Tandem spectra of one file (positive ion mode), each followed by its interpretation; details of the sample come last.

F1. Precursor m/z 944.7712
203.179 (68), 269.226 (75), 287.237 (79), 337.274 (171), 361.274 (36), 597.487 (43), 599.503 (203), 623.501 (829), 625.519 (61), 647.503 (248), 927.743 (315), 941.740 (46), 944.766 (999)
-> triacylglycerol; TG 58:10; C61H98O6; [M+NH4]+. Retention 10.0 min.
Peaks: 944.766: C61H102NO6+ (precursor) | 927.743: C61H99O6+ (NH3 lost) | 647.503: C43H67O4+ | 625.519: C41H69O4+ | 623.501: C41H67O4+ | 599.503: C39H67O4+ | 597.487: C39H65O4+ | 361.274: C23H37O3+ | 337.274: C21H37O3+ | 287.237: C20H31O+ | 269.226: C20H29+ | 203.179: C15H23+

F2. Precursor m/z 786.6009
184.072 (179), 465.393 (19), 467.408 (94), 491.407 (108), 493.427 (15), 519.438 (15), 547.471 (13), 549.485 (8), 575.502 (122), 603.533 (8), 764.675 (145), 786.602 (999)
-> Level 3: PC 36:2 | C44H84NO8P | [M+H]+. Only the total of carbons and double bonds is known. Retention 9.6 min.
Peaks: 786.602: C44H85NO8P+ (precursor) | 603.533: C39H71O4+ | 575.502: C37H67O4+ | 549.485: C35H65O4+ | 547.471: C35H63O4+ | 519.438: C33H59O4+ | 493.427: C31H57O4+ | 491.407: C31H55O4+ | 467.408: C29H55O4+ | 465.393: C29H53O4+ | 184.072: C5H15NO4P+

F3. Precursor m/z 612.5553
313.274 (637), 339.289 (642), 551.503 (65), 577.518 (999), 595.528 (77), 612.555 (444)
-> [M+NH4]+ of DG 16:0_18:1, C37H70O5 (rule-based lipid annotation). Double-bond positions are not determined. Retention 8.0 min.
Peaks: 612.555: C37H74NO5+ (precursor) | 595.528: C37H71O5+ (NH3 lost) | 577.518: C37H69O4+ (H2O + NH3 lost) | 551.503: C35H67O4+ (C2H7NO lost) | 339.289: C21H39O3+ | 313.274: C19H37O3+

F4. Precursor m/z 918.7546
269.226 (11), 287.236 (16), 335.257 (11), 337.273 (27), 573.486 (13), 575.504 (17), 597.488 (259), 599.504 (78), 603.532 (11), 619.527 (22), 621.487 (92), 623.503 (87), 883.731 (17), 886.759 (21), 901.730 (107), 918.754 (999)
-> Lipid: TG 56:9 (C59H96O6, [M+NH4]+). Only the total of carbons and double bonds is known. Retention 9.8 min.
Peaks: 918.754: C59H100NO6+ (precursor) | 901.730: C59H97O6+ (NH3 lost) | 623.503: C41H67O4+ | 621.487: C41H65O4+ | 619.527: C39H71O5+ | 603.532: C39H71O4+ | 599.504: C39H67O4+ | 597.488: C39H65O4+ | 575.504: C37H67O4+ | 573.486: C37H65O4+ | 337.273: C21H37O3+ | 335.257: C21H35O3+ | 287.236: C20H31O+ | 269.226: C20H29+

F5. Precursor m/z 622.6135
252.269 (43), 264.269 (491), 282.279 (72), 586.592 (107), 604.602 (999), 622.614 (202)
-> [M+H]+ of Cer 18:1;O2/22:0, C40H79NO3 (rule-based lipid annotation). Double-bond positions are not determined. Retention 8.5 min.
Peaks: 622.614: C40H80NO3+ (precursor) | 604.602: C40H78NO2+ (H2O lost) | 586.592: C40H76NO+ (2 H2O lost) | 282.279: C18H36NO+ | 264.269: C18H34N+ | 252.269: C17H34N+

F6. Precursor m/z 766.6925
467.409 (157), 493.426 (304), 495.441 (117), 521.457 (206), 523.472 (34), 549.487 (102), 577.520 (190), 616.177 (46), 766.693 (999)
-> [M+NH4]+ of TG 44:1, C47H88O6 (rule-based lipid annotation). Retention 9.8 min.
Peaks: 766.693: C47H92NO6+ (precursor) | 577.520: C37H69O4+ | 549.487: C35H65O4+ | 523.472: C33H63O4+ | 521.457: C33H61O4+ | 495.441: C31H59O4+ | 493.426: C31H57O4+ | 467.409: C29H55O4+

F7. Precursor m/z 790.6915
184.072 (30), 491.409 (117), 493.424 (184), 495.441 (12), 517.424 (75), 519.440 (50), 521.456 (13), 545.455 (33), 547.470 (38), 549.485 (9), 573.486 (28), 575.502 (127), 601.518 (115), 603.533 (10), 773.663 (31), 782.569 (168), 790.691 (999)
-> [M+NH4]+ of TG 46:3, C49H88O6 (rule-based lipid annotation). Only the total of carbons and double bonds is known. Retention 9.7 min.
Peaks: 790.691: C49H92NO6+ (precursor) | 773.663: C49H89O6+ (NH3 lost) | 603.533: C39H71O4+ | 601.518: C39H69O4+ | 575.502: C37H67O4+ | 573.486: C37H65O4+ | 549.485: C35H65O4+ | 547.470: C35H63O4+ | 545.455: C35H61O4+ | 521.456: C33H61O4+ | 519.440: C33H59O4+ | 517.424: C33H57O4+ | 495.441: C31H59O4+ | 493.424: C31H57O4+ | 491.409: C31H55O4+

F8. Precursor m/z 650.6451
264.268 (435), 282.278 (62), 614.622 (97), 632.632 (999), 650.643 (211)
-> ceramide; Cer 18:1;O2/24:0; C42H83NO3; [M+H]+. Double-bond positions are not determined. Retention 9.0 min.
Peaks: 650.643: C42H84NO3+ (precursor) | 632.632: C42H82NO2+ (H2O lost) | 614.622: C42H80NO+ (2 H2O lost) | 282.278: C18H36NO+ | 264.268: C18H34N+

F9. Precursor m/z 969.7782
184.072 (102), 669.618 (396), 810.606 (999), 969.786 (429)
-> Unknown. Retention 8.4 min.

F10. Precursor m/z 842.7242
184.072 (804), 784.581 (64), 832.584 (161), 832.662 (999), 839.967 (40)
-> No confident match or formula. Retention 8.0 min.

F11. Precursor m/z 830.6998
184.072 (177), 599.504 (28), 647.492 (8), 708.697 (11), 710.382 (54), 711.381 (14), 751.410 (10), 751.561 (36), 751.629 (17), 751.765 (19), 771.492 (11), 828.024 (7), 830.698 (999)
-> Lipid: PC O-40:1 (C48H96NO7P, [M+H]+). Only the total of carbons and double bonds is known. Retention 9.0 min.
Peaks: 830.698: C48H97NO7P+ (precursor) | 184.072: C5H15NO4P+

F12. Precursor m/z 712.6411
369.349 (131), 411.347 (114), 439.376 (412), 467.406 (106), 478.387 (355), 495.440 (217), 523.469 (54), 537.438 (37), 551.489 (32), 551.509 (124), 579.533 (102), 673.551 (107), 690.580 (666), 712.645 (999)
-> Lipid: TG 40:0 (C43H82O6, [M+NH4]+). Only the total of carbons and double bonds is known. Retention 9.6 min.
Peaks: 712.645: C43H86NO6+ (precursor) | 579.533: C37H71O4+ | 523.469: C33H63O4+ | 495.440: C31H59O4+ | 467.406: C29H55O4+ | 439.376: C27H51O4+ | 411.347: C25H47O4+ | 369.349: C27H45+

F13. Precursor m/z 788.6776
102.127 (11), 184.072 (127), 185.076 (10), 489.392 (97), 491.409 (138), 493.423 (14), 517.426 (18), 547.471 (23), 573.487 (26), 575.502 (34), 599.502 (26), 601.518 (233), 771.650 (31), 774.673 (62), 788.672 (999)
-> Lipid: TG 46:4 (C49H86O6, [M+NH4]+). Only the total of carbons and double bonds is known. Retention 9.5 min.
Peaks: 788.672: C49H90NO6+ (precursor) | 771.650: C49H87O6+ (NH3 lost) | 601.518: C39H69O4+ | 599.502: C39H67O4+ | 575.502: C37H67O4+ | 573.487: C37H65O4+ | 547.471: C35H63O4+ | 517.426: C33H57O4+ | 493.423: C31H57O4+ | 491.409: C31H55O4+ | 489.392: C31H53O4+ | 102.127: C6H16N+

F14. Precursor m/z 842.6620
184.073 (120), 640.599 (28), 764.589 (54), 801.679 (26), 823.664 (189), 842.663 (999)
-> Level 3: PC 40:2 | C48H92NO8P | [M+H]+. Sum composition; the individual chains are not resolved. Retention 8.2 min.
Peaks: 842.663: C48H93NO8P+ (precursor) | 764.589: C45H83NO6P+ (C3H10O2 lost) | 640.599: C43H78NO2+ | 184.073: C5H15NO4P+

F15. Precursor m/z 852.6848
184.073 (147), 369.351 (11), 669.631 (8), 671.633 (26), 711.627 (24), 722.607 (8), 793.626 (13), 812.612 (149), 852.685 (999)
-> Level 3: PC O-42:4 | C50H94NO7P | [M+H]+. Only the total of carbons and double bonds is known. Retention 8.6 min.
Peaks: 852.685: C50H95NO7P+ (precursor) | 711.627: C47H83O4+ | 671.633: C45H83O3+ | 369.351: C27H45+ | 184.073: C5H15NO4P+

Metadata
Organism or sample type: Mus musculus
Sample metadata: time: 10 months; material: plasma; treatment: maternal control diet, no BPA
Project: Metabolomics Workbench ST000670 - GNPS - Exposure to high fat diets and bisphenol
Repository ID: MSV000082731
